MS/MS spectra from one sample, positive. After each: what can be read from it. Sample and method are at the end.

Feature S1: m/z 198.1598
55.9345 127 / 72.0443 207 <C3H6NO+ loss of C7H14N2> / 72.0807 262 <C4H10N+ loss of C6H10N2O> / 85.0758 1875 <C4H9N2+ loss of C6H11NO> / 100.0752 77 <C5H10NO+ loss of C5H10N2> / 114.0911 1083 <C6H12NO+ loss of C4H8N2> / 174.9859 86 / 198.1597 10000 <precursor>
Composition C10H20N3O+; not identified further. Confidence 0.99. It comes off at 110 s.

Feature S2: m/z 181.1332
70.0650 934 <C4H8N+ loss of C6H9NO> / 72.0807 904 <C4H10N+ loss of C6H7NO> / 93.0695 330 <C7H9+ loss of C3H8N2O> / 107.0852 512 <C8H11+ loss of C2H6N2O> / 121.0649 409 <C8H9O+ loss of C2H8N2> / 121.1011 503 <C9H13+ loss of CH4N2O> / 122.0597 1159 <C7H8NO+ loss of C3H9N> / 123.0435 268 / 123.0807 471 <C8H11O+ loss of C2H6N2> / 123.0904 408 <C7H11N2+ loss of C3H6O> / 125.0593 259 / 130.9640 507 / 135.0799 802 <C9H11O+ loss of CH6N2> / 139.0749 326 / 149.1197 390 / 150.0909 6274 <C9H12NO+ loss of CH5N> / 153.1014 396 <C8H13N2O+ loss of C2H4> / 153.9798 1212 / 163.0748 566 / 163.0856 612 / 163.1109 446 / 163.1227 310 <C10H15N2+ loss of H2O> / 164.1062 935 <C10H14NO+ loss of NH3> / 175.9614 822 / 181.1329 10000 <precursor>
Composition C10H17N2O+; not identified further. Confidence 0.99. It comes off at 185 s.

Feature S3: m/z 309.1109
56.0497 1360 <C3H6N+> / 74.0235 873 <C2H4NO2+> / 75.0263 660 <C3H7S+> / 84.0442 975 <C4H6NO+> / 88.0390 10000 <C3H6NO2+> / 116.0703 2166 <C5H10NO2+ loss of C6H11NO4S> / 130.0493 432 <C5H8NO3+ loss of C6H13NO3S> / 154.9841 787 / 163.0417 1858 <C6H11O3S+ loss of C5H10N2O3> / 166.0528 1527 <C5H12NO3S+ loss of C6H9NO3> / 172.9950 418 / 180.0683 7690 <C6H14NO3S+ loss of C5H7NO3> / 182.0805 1234 <C9H12NO3+ loss of C2H9NO3S> / 228.0858 444 <C10H14NO5+ loss of CH7NOS> / 245.1127 1356 <C10H17N2O5+ loss of CH4OS> / 246.0784 434 <C10H16NO4S+ loss of CH5NO2> / 257.8766 489 / 309.1114 907 <precursor>
Ion C11H21N2O6S+, likely [M+H]+ of C11H20N2O6S; structure open. Confidence 0.97. It comes off at 97 s.

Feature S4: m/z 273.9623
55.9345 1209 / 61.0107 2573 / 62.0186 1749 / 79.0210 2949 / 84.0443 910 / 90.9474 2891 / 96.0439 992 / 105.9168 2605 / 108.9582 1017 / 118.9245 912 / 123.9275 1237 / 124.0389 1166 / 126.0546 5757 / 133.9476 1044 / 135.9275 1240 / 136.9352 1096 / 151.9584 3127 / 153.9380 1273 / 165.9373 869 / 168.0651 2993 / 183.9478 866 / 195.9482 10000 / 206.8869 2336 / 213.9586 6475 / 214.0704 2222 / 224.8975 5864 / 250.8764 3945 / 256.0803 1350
No annotation. It comes off at 97 s.

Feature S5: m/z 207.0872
71.0489 3108 <C4H7O+ loss of C5H4N4O> / 137.0452 10000 <C5H5N4O+ loss of C4H6O> / 201.9422 1212 / 207.0868 9668 <precursor>
Ion C9H11N4O2+, likely [M+H]+ of C9H10N4O2; structure open. Class: Imidazopyrimidines. Confidence 0.94. It comes off at 172 s.
Possible structures for C9H10N4O2 [M+H]+ (probability): CC(=O)CCn1cnc2c(=O)[nH]cnc21 (in silico) 0.13; CC(=O)CCn1cnc2nc[nH]c(=O)c21 (in silico) 0.07; 9-(oxolan-2-yl)-1H-purin-6-one, O=c1[nH]cnc2c1ncn2C1CCCO1 0.04; other 0.76

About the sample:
Source given for the study: environmental samples
Material: algae extract
Extract: PPL solid-phase extraction
Method: laboratory 16
Study: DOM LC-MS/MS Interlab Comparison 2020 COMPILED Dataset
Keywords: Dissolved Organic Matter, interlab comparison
